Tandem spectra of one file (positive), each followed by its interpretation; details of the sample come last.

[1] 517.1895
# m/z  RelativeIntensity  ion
185.0423  14.8  C6H10NaO5+
205.1574  8.7
311.1470  5.0
329.1606  5.0  C16H25O7+
330.1548  4.5
355.1355  4.2  C15H24NaO8+
373.1514  3.9
411.2013  17.7
412.2045  5.6
413.1830  4.6
431.1905  11.8
432.1911  3.8
455.1905  9.4  C20H32NaO10+ loss of CH2O3
456.1960  4.4
473.2004  71.0  C20H34NaO11+ loss of CO2
474.2055  19.4
475.2054  4.5
483.3082  3.7
517.1885  100.0  C21H34NaO13+ precursor
-> C21H34NaO13+; most likely C21H34O13 as [M+Na]+. No structure assigned. It comes off at 282 s.

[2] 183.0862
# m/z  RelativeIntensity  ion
61.0330  4.6
65.0413  5.1
69.0342  94.4  C4H5O+
70.0371  8.8
71.0126  3.6
71.0505  4.9
73.0291  16.3  C3H5O2+
75.0437  5.5  C3H7O2+
81.0342  43.2  C5H5O+
83.0498  100.0  C5H7O+
84.0529  5.1
85.0286  86.7  C4H5O2+ loss of C2H10O4
87.0445  33.2  C4H7O2+ loss of C2H8O4
88.0483  4.3
93.0182  3.6
93.0313  4.3
98.9853  6.1
99.0444  44.8  C5H7O2+ loss of CH8O4
103.0388  17.4  C4H7O3+ loss of C2H8O3
111.0438  58.8  C6H7O2+ loss of H8O4
112.0485  4.4
117.0542  6.0  C5H9O3+ loss of CH6O3
125.0009  5.8
129.0547  14.4  C6H9O3+ loss of 3 H2O
130.0562  4.8
-> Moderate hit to Mannitol, OCC(O)C(O)C(O)C(O)CO; C6H14O6 as [M+H]+. The formula is firmer than the structure. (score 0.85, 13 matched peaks). It comes off at 18 s.

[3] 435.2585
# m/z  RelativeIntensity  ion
93.0701  4.4  C7H9+
95.0496  3.8
95.0864  4.1  C7H11+
105.0702  7.3  C8H9+
107.0863  11.5  C8H11+
109.1029  7.7
119.0841  4.8  C9H11+
121.0997  22.2
123.1182  6.7
125.0973  4.1
131.0842  9.9
133.1009  84.0  C10H13+
134.1044  9.8
135.1160  26.5  C10H15+
137.0966  4.1  C9H13O+
137.1317  3.5  C10H17+
139.1105  19.1  C9H15O+
143.1053  3.9
145.1019  13.5  C11H13+
147.1163  12.6  C11H15+
149.1336  11.5
151.1114  22.7  C10H15O+
152.1140  4.8
153.1266  45.0  C10H17O+
159.1161  13.4
161.1315  4.8
163.1117  14.1  C11H15O+
177.1284  3.6  C12H17O+
177.1632  3.6
181.1217  10.1  C11H17O2+
201.1630  21.4
202.1693  6.4
219.1739  39.2  C15H23O+
220.1763  6.5
237.1842  100.0  C15H25O2+
238.1882  17.0
-> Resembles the [M+H]+ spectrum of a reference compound (CC(O)C=CC1C(C)C(OC2OC(CO)C(O)C(O)C2O)C(O)CC1(C)C, m/z 391.2326); the precursor differs by +C2H4O. 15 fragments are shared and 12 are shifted. Likely C21H38O9, observed as [M+H]+. Treat the relationship as a lead only. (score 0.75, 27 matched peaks). It comes off at 234 s.

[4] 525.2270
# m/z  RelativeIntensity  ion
243.0535  4.4
277.1776  13.4
278.1805  4.6
289.0552  9.1  C11H13O9+
421.2231  5.0  C23H33O7+
439.2310  19.1
440.2372  5.5
441.2254  5.5
463.2268  5.5  C23H36NaO8+ loss of CH2O3
481.2400  93.9  C23H38NaO9+ loss of CO2
482.2469  20.4
483.2509  10.1
507.2207  5.5  C24H36NaO10+ loss of H2O
523.2957  6.0
525.2304  100.0  C24H38NaO11+ precursor
-> C24H38NaO11+; most likely C24H38O11 as [M+Na]+. No structure assigned. It comes off at 275 s.

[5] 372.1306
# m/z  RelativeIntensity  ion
117.0326  5.7  C8H5O+
135.0441  12.8  C8H7O2+
145.0277  13.4  C9H5O2+
163.0387  100.0  C9H7O3+
164.0427  8.6
231.0150  3.1
273.0282  6.5
-> C16H22NO9+; most likely C16H18O9 as [M+NH4]+. No structure assigned. It comes off at 136 s.

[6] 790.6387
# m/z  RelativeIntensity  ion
245.2264  5.3  C18H29+
280.2643  14.5  C18H34NO+
298.2733  14.3  C18H36NO2+
299.2741  3.1
385.3933  3.2
603.5364  3.3
646.6243  6.2  C39H85NO3P+
647.6118  4.5
664.5391  4.4
664.6248  100.0  C42H82NO4+
665.6274  53.5
666.6355  15.6  C42H84NO4+
-> Composition C44H89NO8P+; not identified further. It comes off at 532 s.

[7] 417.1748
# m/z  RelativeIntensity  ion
93.0685  12.4  C7H9+
107.0483  4.8  C7H7O+
107.0801  3.5
113.0193  3.9
121.0668  4.7
121.1012  100.0  C9H13+
122.1048  6.9
131.0852  3.4
133.1004  6.3  C10H13+
141.0162  14.9
143.1063  4.7  C8H15O2+
145.0956  3.5
149.0946  53.4  C10H13O+
150.1006  6.2
159.0296  4.3  C6H7O5+
163.1091  4.2
167.1072  5.7  C10H15O2+
241.1452  5.7
271.0428  3.1
331.1653  3.8
373.1806  20.7
374.1807  3.6
417.1741  52.4  C19H29O10+ precursor
-> Composition C19H29O10+; not identified further. It comes off at 223 s.

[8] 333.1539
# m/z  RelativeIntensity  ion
69.0340  9.3  C4H5O+
81.0331  27.7  C5H5O+
85.0289  27.5  C4H5O2+
87.0089  22.8
97.0288  13.0  C5H5O2+
99.0443  25.4  C5H7O2+
105.0171  4.0
109.0275  59.5  C6H5O2+
127.0387  100.0  C6H7O3+
128.0433  7.0
129.0170  12.0  C5H5O4+
145.0476  10.4
147.0292  4.9  C5H7O5+
149.0624  4.3
213.0385  14.8
231.0473  11.5
232.0576  5.5
-> Composition C15H25O8+; not identified further. It comes off at 260 s.

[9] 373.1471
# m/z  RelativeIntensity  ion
201.0082  5.0
219.0181  3.8
227.0502  5.7
271.0436  6.4  C9H12NaO8+
287.1457  4.5  C12H24NaO6+ loss of C3H2O3
321.1183  4.3  C13H21O9+ loss of C2H5Na
329.1562  24.7  C14H26NaO7+ loss of CO2
373.1470  100.0  C15H26NaO9+ precursor
-> C15H26NaO9+; most likely C15H26O9 as [M+Na]+. No structure assigned. It comes off at 259 s.
Candidates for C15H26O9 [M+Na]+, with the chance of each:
- CCCCCCOC1OC(COC(=O)CC(=O)O)C(O)C(O)C1O (in silico) (0.20)
- none of these (0.80)

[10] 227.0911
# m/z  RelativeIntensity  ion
82.0430  6.8
110.0385  5.4
123.0050  4.9
125.0606  4.3  C7H9O2+
138.0306  4.5
140.0471  31.1  C7H8O3+•
153.0550  20.9  C8H9O3+ loss of C3H6O2
171.0673  7.8
179.0698  7.8  C10H11O3+ loss of CH4O2
181.0498  100.0  C9H9O4+ loss of C2H6O
181.0863  5.7  C10H13O3+ loss of CH2O2
182.0546  11.3
-> C11H15O5+; most likely C11H14O5 as [M+H]+. No structure assigned. It comes off at 181 s.
Candidates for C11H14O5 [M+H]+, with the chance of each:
- COc1cc(C(=O)CCO)cc(OC)c1O (0.49)
- 3-hydroxy-1-(3-hydroxy-4,5-dimethoxyphenyl)propan-1-one, COc1cc(C(=O)CCO)cc(O)c1OC (0.04)
- none of these (0.47)

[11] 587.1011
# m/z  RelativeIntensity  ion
137.0602  4.8
167.0304  3.2  C6H8NaO4+
227.0519  4.1  C8H12NaO6+
271.0407  28.2  C9H12NaO8+
272.0451  4.0
317.0613  10.6
338.0395  29.4
339.0444  43.4  C16H12NaO7+
340.0502  5.0
391.0245  4.2
409.0454  4.5
501.1035  17.6  C24H21O12+ loss of CH3NaO3
515.1169  3.2
543.1115  30.9  C24H24NaO13+ loss of CO2
544.1161  5.8
545.1072  3.1
587.1010  100.0  C25H24NaO15+ precursor
-> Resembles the [M+Na]+ spectrum of Quercetin 3-O-malonylglucoside (O=C(O)CC(=O)OCC1OC(Oc2c(-c3ccc(O)c(O)c3)oc3cc(O)cc(O)c3c2=O)C(O)C(O)C1O, m/z 573.0851); the precursor differs by +CH2. (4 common, 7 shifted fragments) Likely C25H24O15, observed as [M+Na]+. The link is tentative. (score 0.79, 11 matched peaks). It comes off at 253 s.

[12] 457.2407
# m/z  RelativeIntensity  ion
121.1020  0.6  C9H13+
201.0368  1.0  C6H10NaO6+
203.0525  4.3  C6H12NaO6+
228.0993  0.9
237.1064  1.2
277.1774  11.9  C15H26NaO3+
278.1806  1.0
279.1919  2.7  C15H28NaO3+
293.1460  0.7
295.1913  1.9  C17H27O4+
357.1870  0.5  C16H30NaO7+
385.1822  4.0
386.1865  1.0
439.2264  0.7  C21H36NaO8+ loss of H2O
455.2251  9.2
457.2409  100.0  C21H38NaO9+ precursor
-> C21H38NaO9+; most likely C21H38O9 as [M+Na]+. No structure assigned. It comes off at 233 s.

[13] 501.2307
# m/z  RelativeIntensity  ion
279.0424  1.5
339.1749  0.7
347.0927  1.1  C12H20NaO10+
363.0898  20.1
364.0944  3.1
365.1031  4.9  C12H22NaO11+
366.1103  0.6
397.1572  0.9
415.1682  0.9
501.2307  100.0  C22H38NaO11+ precursor
-> C22H38NaO11+; most likely C22H38O11 as [M+Na]+. No structure assigned. It comes off at 285 s.
Candidates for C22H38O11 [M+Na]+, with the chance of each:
- C=CC(C)(CCC=C(C)C)OC1OC(COC2OC(CO)C(O)C(O)C2O)C(O)C(O)C1O (in silico) (0.15)
- C=CC(C)(CCC=C(C)C)OC1OC(CO)C(OC2OC(CO)C(O)C(O)C2O)C(O)C1O (0.07)
- Jasminoside N, CC(C)=CCCC(C)=CCOC1OC(COC2OC(CO)C(O)C(O)C2O)C(O)C(O)C1O (0.05)
- none of these (0.73)

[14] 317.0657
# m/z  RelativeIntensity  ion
149.0618  4.6
153.0181  16.3  C7H5O4+
218.0558  3.5
229.0511  8.1
246.0518  7.3  C13H10O5+•
257.0417  8.1
273.0369  7.0  C14H9O6+ loss of C2H4O
274.0470  13.1  C14H10O6+•
285.0379  14.1  C15H9O6+ loss of CH4O
288.0689  3.2
302.0424  42.9  C15H10O7+•
303.0495  7.3  C15H11O7+ loss of CH2
317.0656  100.0  C16H13O7+ precursor
-> Composition C16H13O7+; not identified further. It comes off at 244 s.

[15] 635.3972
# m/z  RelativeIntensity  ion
119.0841  14.3  C9H11+
123.1174  8.8  C9H15+
133.1010  11.8  C10H13+
135.1165  17.8  C10H15+
145.1002  11.5  C11H13+
147.0433  100.0  C9H7O2+
147.1190  12.9
148.0482  17.0
149.1323  16.7  C11H17+
161.1303  10.0
163.1453  11.1
165.0547  60.2  C9H9O3+
173.1302  16.8
175.1492  15.6
177.1650  19.9
187.1476  25.8  C14H19+
189.1618  22.6
201.1622  39.2  C15H21+
202.1708  9.3
203.1441  15.3  C14H19O+
203.1819  25.4
213.1635  13.7  C16H21+
217.1954  9.8  C16H25+
233.1581  9.0
245.1549  17.7  C16H21O2+
249.1460  9.7
259.1697  13.7  C17H23O2+
299.2007  14.0  C20H27O2+
363.3028  9.7  C27H39+
389.3192  25.2  C29H41+
407.3284  27.8  C29H43O+
409.3102  45.7  C28H41O2+
410.3191  11.4  C28H42O2+•
435.3254  66.6  C30H43O2+
436.3300  24.1
453.3369  34.3  C30H45O3+
-> C39H55O7+; most likely C39H54O7 as [M+H]+. No structure assigned. It comes off at 434 s.

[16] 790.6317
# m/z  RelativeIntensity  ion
262.2529  5.8  C18H32N+
263.2372  4.5  C18H31O+
280.2628  10.3  C18H34NO+
298.2755  18.9  C18H36NO2+
463.3513  3.9
646.6147  4.7  C42H80NO3+
647.6179  3.5
664.6243  100.0  C42H82NO4+
665.6273  50.8
666.6343  8.5
-> Composition C44H89NO8P+; not identified further. It comes off at 564 s.

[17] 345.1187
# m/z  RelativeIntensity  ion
111.0455  4.4
137.0230  100.0  C7H5O3+
137.0582  6.7  C8H9O2+
165.0545  28.8  C9H9O3+
166.0596  4.1
183.0653  34.0  C9H11O4+
-> Composition C15H21O9+; not identified further. It comes off at 48 s.

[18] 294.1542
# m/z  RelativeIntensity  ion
86.0989  5.8
87.0324  7.1
88.0416  6.5
96.0451  5.0  C5H6NO+
98.0972  7.8  C6H12N+
99.0439  5.0  C5H7O2+
110.0621  9.0
122.0618  6.1
127.0376  13.2  C6H7O3+
128.1060  11.0  C7H14NO+
129.0297  10.0
130.0868  7.2  C6H12NO2+
132.0993  6.3
134.0577  5.0
138.0532  25.9
143.0603  9.2
152.0727  8.8
161.0679  16.3
163.0439  6.0
164.0637  6.0
164.1078  12.0  C10H14NO+
168.1025  8.5  C9H14NO2+
170.1191  6.8
182.0821  12.3  C9H12NO3+
202.0587  14.7
208.0914  5.7
210.0793  5.0
212.1274  35.1  C11H18NO3+ loss of CH6O4
230.1389  100.0  C11H20NO4+ loss of CH2O2 + H2O
231.1421  13.7
256.1171  41.3
257.1212  9.5
258.1321  34.3  C12H20NO5+ loss of 2 H2O
274.1282  8.7
276.1435  28.4  C12H22NO6+ loss of H2O
277.1537  4.7
-> C12H24NO7+; most likely C12H23NO7 as [M+H]+. No structure assigned. It comes off at 24 s.
Candidates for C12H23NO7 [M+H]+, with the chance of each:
- CC(C)CC(NC(C=O)C(O)C(O)C(O)CO)C(=O)O (0.10)
- none of these (0.90)

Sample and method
Source given for the study: food metagenome
MS platform: maXis
Method: dilution 1x
Material: asian pear, vons
Dataset: GFOP - subsets - Qemistree
Keywords: food, global foodomics
